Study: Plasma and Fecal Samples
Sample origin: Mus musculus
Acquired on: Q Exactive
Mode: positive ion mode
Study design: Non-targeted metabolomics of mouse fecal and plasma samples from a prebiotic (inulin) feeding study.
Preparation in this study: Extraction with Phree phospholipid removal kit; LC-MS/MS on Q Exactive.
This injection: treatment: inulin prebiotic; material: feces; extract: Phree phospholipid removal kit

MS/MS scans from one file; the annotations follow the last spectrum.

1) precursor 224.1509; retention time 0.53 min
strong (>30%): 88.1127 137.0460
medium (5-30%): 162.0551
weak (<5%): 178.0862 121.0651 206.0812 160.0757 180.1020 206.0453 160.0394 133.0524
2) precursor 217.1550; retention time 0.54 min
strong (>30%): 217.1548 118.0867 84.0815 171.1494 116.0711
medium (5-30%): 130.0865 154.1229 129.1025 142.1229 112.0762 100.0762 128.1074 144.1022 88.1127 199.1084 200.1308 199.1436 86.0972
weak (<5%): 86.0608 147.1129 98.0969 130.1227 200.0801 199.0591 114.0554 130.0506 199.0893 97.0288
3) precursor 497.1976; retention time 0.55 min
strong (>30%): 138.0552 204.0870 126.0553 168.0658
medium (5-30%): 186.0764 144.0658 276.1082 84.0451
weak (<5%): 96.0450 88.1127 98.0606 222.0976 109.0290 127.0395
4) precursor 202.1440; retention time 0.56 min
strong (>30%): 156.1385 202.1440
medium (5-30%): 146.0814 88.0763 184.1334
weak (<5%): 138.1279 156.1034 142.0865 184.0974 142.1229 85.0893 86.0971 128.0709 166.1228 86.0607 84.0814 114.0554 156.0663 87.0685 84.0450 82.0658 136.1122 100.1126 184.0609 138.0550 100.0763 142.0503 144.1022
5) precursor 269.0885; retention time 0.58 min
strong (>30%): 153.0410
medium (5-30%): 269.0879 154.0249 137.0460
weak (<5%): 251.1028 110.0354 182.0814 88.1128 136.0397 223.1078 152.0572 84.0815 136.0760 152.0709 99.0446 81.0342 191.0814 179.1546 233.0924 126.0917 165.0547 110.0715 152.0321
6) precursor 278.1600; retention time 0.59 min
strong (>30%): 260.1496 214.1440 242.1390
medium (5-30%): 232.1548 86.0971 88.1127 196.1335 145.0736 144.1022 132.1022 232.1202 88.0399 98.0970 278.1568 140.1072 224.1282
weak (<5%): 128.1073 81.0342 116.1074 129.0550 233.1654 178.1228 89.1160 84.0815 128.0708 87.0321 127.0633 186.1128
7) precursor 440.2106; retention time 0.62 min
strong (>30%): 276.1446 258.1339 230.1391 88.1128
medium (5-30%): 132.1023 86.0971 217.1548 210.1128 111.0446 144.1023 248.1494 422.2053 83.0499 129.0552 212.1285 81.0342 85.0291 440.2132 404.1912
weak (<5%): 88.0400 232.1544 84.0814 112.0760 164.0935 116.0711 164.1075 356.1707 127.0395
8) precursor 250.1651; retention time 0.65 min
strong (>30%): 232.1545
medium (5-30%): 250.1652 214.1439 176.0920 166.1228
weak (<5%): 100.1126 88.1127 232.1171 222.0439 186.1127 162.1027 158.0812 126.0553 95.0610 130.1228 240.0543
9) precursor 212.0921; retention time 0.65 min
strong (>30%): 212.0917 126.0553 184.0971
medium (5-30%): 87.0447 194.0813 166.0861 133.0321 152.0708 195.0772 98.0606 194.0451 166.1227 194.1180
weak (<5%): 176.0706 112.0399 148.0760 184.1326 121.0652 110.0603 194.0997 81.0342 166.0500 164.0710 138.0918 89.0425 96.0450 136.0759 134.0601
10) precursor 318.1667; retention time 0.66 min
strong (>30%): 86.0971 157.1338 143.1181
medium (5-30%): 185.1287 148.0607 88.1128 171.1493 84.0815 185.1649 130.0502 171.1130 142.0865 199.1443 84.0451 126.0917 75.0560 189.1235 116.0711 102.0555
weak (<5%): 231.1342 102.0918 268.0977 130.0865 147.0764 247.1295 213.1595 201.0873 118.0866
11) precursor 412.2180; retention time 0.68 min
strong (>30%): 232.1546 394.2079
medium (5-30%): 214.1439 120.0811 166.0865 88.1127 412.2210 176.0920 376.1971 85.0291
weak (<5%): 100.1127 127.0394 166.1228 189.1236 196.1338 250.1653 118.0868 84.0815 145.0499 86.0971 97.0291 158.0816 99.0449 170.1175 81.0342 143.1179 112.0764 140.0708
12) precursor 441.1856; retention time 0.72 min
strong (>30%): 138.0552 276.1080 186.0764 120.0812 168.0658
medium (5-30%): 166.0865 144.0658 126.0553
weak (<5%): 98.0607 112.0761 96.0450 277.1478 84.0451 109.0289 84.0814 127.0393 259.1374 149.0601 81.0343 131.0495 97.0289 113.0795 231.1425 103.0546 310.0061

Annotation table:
1 (224.1509): No confident match or formula.
2 (217.1550): C10H21N2O3+; most likely C10H20N2O3 as [M+H]+. No structure assigned.
Peak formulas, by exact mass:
m/z 217.1548 precursor
m/z 199.1436 C10H19N2O2+ (loss of H2O)
m/z 171.1494 C9H19N2O+ (loss of CH2O2)
m/z 154.1229 C9H16NO+ (loss of CH5NO2)
m/z 147.1129 C6H15N2O2+ (loss of C4H6O)
m/z 144.1022 C7H14NO2+ (loss of C3H7NO)
m/z 142.1229 C8H16NO+ (loss of C2H5NO2)
m/z 130.1227 C7H16NO+ (loss of C3H5NO2)
m/z 130.0865 C6H12NO2+ (loss of C4H9NO)
m/z 129.1025 C6H13N2O+ (loss of C4H8O2)
m/z 128.1074 C7H14NO+ (loss of C3H7NO2)
m/z 118.0867 C5H12NO2+ (loss of C5H9NO)
m/z 116.0711 C5H10NO2+ (loss of C5H11NO)
m/z 112.0762 C6H10NO+ (loss of C4H11NO2)
m/z 100.0762 C5H10NO+ (loss of C5H11NO2)
m/z 98.0969 C6H12N+ (loss of C4H9NO3)
m/z 88.1127 C5H14N+ (loss of C5H7NO3)
m/z 86.0972 C5H12N+ (loss of C5H9NO3)
m/z 86.0608 C4H8NO+ (loss of C6H13NO2)
m/z 84.0815 C5H10N+ (loss of C5H11NO3)
3 (497.1976): (NAG)(NAM)-None, C19H32N2O13, [M+H]+, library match (level 2). SMILES CC(=O)NC1C(OC2C(CO)OC(O)C(NC(C)=O)C2OC(C)C(=O)O)OC(CO)C(O)C1O.
Peak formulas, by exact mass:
m/z 276.1082 C11H18NO7+ (piece *C1C(CO)OC(O)C(NC(C)=O)C1OC(C)C(=O)O)
m/z 204.0870 C8H14NO5+ HexNAc oxonium
m/z 186.0764 C8H12NO4+
m/z 168.0658 C8H10NO3+
m/z 144.0658 C6H10NO3+
m/z 138.0552 C7H8NO2+
m/z 126.0553 C6H8NO2+
m/z 98.0606 C5H8NO+
m/z 84.0451 C4H6NO+
4 (202.1440): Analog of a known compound (CCCCN1CC(O)CC1C(=O)O); mass difference +14.0157, +CH2. Likely C10H19NO3, observed as [M+H]+. Likely change: one more CH2 (methylated form or homolog). Treat the relationship as a lead only.
Peak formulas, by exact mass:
m/z 202.1440 precursor
m/z 184.1334 C10H18NO2+ (loss of H2O)
m/z 156.1385 C9H18NO+ (loss of CH2O2)
m/z 146.0814 C6H12NO3+ (loss of C4H8)
m/z 142.1229 C8H16NO+ (loss of C2H4O2)
m/z 138.1279 C9H16N+ (loss of CH2O2 + H2O)
m/z 100.0763 C5H10NO+ (loss of C5H10O2)
m/z 86.0607 C4H8NO+ (loss of C6H12O2)
m/z 82.0658 C5H8N+ (loss of C5H12O3)
5 (269.0885): C10H13N4O5+; most likely C10H12N4O5 as [M+H]+. No structure assigned.
Peak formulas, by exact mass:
m/z 269.0879 precursor
m/z 154.0249 C5H4N3O3+ (loss of C5H9NO2)
m/z 153.0410 C5H5N4O2+ (loss of C5H8O3)
m/z 137.0460 C5H5N4O+ (loss of C5H8O4)
6 (278.1600): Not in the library, but it fragments like a known compound (CC(C)CC(NC(C=O)C(O)C(O)C(O)CO)C(=O)O) offset by -15.9949 = -O. Ion C12H24NO6+, neutral C12H23NO6. Treat the relationship as a lead only.
Peak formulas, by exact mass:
m/z 260.1496 C12H22NO5+ (loss of H2O)
m/z 242.1390 C12H20NO4+ (loss of 2 H2O)
m/z 232.1548 C11H22NO4+ (loss of CH2O2)
m/z 224.1282 C12H18NO3+ (loss of 3 H2O)
m/z 214.1440 C11H20NO3+ (loss of CH2O2 + H2O)
m/z 196.1335 C11H18NO2+ (loss of CH6O4)
m/z 186.1128 C9H16NO3+ (loss of C3H8O3)
m/z 178.1228 C11H16NO+ (loss of CH8O5)
m/z 140.1072 C8H14NO+ (loss of C4H10O5)
m/z 132.1022 C6H14NO2+ (loss of C6H10O4)
m/z 128.1073 C7H14NO+ (loss of C5H10O5)
m/z 128.0708 C6H10NO2+ (loss of C6H14O4)
m/z 116.1074 C6H14NO+ (loss of C6H10O5)
m/z 86.0971 C5H12N+ (loss of C7H12O6)
m/z 81.0342 C5H5O+ (loss of C7H19NO5)
7 (440.2106): C18H34NO11+; most likely C18H33NO11 as [M+H]+. No structure assigned.
Peak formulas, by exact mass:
m/z 440.2132 precursor
m/z 422.2053 C18H32NO10+ (loss of H2O)
m/z 404.1912 C18H30NO9+ (loss of 2 H2O)
m/z 276.1446 C12H22NO6+ (loss of C6H12O5)
m/z 258.1339 C12H20NO5+ (loss of C6H14O6)
m/z 248.1494 C11H22NO5+ (loss of C7H12O6)
m/z 230.1391 C11H20NO4+
m/z 212.1285 C11H18NO3+
m/z 210.1128 C11H16NO3+
m/z 144.1023 C7H14NO2+
m/z 132.1023 C6H14NO2+
m/z 129.0552 C6H9O3+
m/z 111.0446 C6H7O2+
m/z 88.1128 C5H14N+
m/z 88.0400 C3H6NO2+
m/z 86.0971 C5H12N+
m/z 85.0291 C4H5O2+
m/z 83.0499 C5H7O+
m/z 81.0342 C5H5O+
8 (250.1651): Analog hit: *NC(C=O)C(O)C(O)C(O)CO with * = one 10:1 alkyl chain | [M+H]+ | delta -68.0626 | -C5H8. That gives C11H23NO5 ([M+H]+). The scaffold is a hypothesis.
Peak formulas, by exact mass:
m/z 250.1652 precursor
m/z 232.1545 C11H22NO4+ (loss of H2O)
m/z 214.1439 C11H20NO3+ (loss of 2 H2O)
m/z 176.0920 C7H14NO4+ (loss of C4H10O)
m/z 166.1228 C10H16NO+ (loss of CH8O4)
m/z 130.1228 C7H16NO+ (loss of C4H8O4)
m/z 100.1126 C6H14N+ (loss of C5H10O5)
m/z 88.1127 C5H14N+ (loss of C6H10O5)
9 (212.0921): Composition C10H14NO4+; not identified further.
Peak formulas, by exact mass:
m/z 212.0917 precursor
m/z 194.0813 C10H12NO3+ (loss of H2O)
m/z 184.0971 C9H14NO3+ (loss of CO)
m/z 176.0706 C10H10NO2+ (loss of 2 H2O)
m/z 166.0861 C9H12NO2+ (loss of CH2O2)
m/z 166.0500 C8H8NO3+ (loss of C2H6O)
m/z 164.0710 C9H10NO2+ (loss of CH4O2)
m/z 152.0708 C8H10NO2+ (loss of C2H4O2)
m/z 148.0760 C9H10NO+ (loss of CH2O2 + H2O)
m/z 138.0918 C8H12NO+ (loss of C2H2O3)
m/z 136.0759 C8H10NO+ (loss of C2H4O3)
m/z 134.0601 C8H8NO+ (loss of C2H6O3)
m/z 126.0553 C6H8NO2+ (loss of C4H6O2)
m/z 121.0652 C8H9O+ (loss of C2H5NO3)
m/z 112.0399 C5H6NO2+ (loss of C5H8O2)
m/z 110.0603 C6H8NO+ (loss of C4H6O3)
m/z 98.0606 C5H8NO+ (loss of C5H6O3)
m/z 96.0450 C5H6NO+ (loss of C5H8O3)
m/z 87.0447 C4H7O2+ (loss of C6H7NO2)
m/z 81.0342 C5H5O+ (loss of C5H9NO3)
10 (318.1667): C13H24N3O6+; most likely C13H23N3O6 as [M+H]+. No structure assigned.
Peak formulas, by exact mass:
m/z 231.1342 C10H19N2O4+ (loss of C3H5NO2)
m/z 199.1443 C10H19N2O2+ (loss of C3H5NO4)
m/z 189.1235 C8H17N2O3+ (loss of C5H7NO3)
m/z 185.1649 C10H21N2O+ (loss of C3H3NO5)
m/z 185.1287 C9H17N2O2+ (loss of C4H7NO4)
m/z 171.1493 C9H19N2O+ (loss of C4H5NO5)
m/z 171.1130 C8H15N2O2+ (loss of C5H9NO4)
m/z 157.1338 C8H17N2O+ (loss of C5H7NO5)
m/z 148.0607 C5H10NO4+ (loss of C8H14N2O2)
m/z 143.1181 C7H15N2O+ (loss of C6H9NO5)
m/z 142.0865 C7H12NO2+ (loss of C6H12N2O4)
m/z 130.0502 C5H8NO3+ (loss of C8H16N2O3)
m/z 126.0917 C7H12NO+ (loss of C6H12N2O5)
m/z 116.0711 C5H10NO2+
m/z 102.0918 C5H12NO+
m/z 102.0555 C4H8NO2+
m/z 88.1128 C5H14N+
m/z 86.0971 C5H12N+
m/z 84.0815 C5H10N+
m/z 84.0451 C4H6NO+
m/z 75.0560 C2H7N2O+
11 (412.2180): Best ion formula, uncertain: C17H34NO10+. Class: Organooxygen compounds.
Peak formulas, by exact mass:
m/z 412.2210 precursor
m/z 394.2079 C17H32NO9+ (loss of H2O)
m/z 376.1971 C17H30NO8+ (loss of 2 H2O)
m/z 232.1546 C11H22NO4+ (loss of C6H12O6)
m/z 214.1439 C11H20NO3+ (loss of C6H14O7)
m/z 176.0920 C7H14NO4+
m/z 166.0865 C9H12NO2+
m/z 120.0811 C8H10N+
m/z 88.1127 C5H14N+
m/z 85.0291 C4H5O2+
12 (441.1856): C20H29N2O9+; most likely C20H28N2O9 as [M+H]+. No structure assigned.
Peak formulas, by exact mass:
m/z 276.1080 C11H18NO7+ (loss of C9H11NO2)
m/z 186.0764 C8H12NO4+
m/z 168.0658 C8H10NO3+
m/z 166.0865 C9H12NO2+
m/z 144.0658 C6H10NO3+
m/z 138.0552 C7H8NO2+
m/z 126.0553 C6H8NO2+
m/z 120.0812 C8H10N+
m/z 98.0607 C5H8NO+
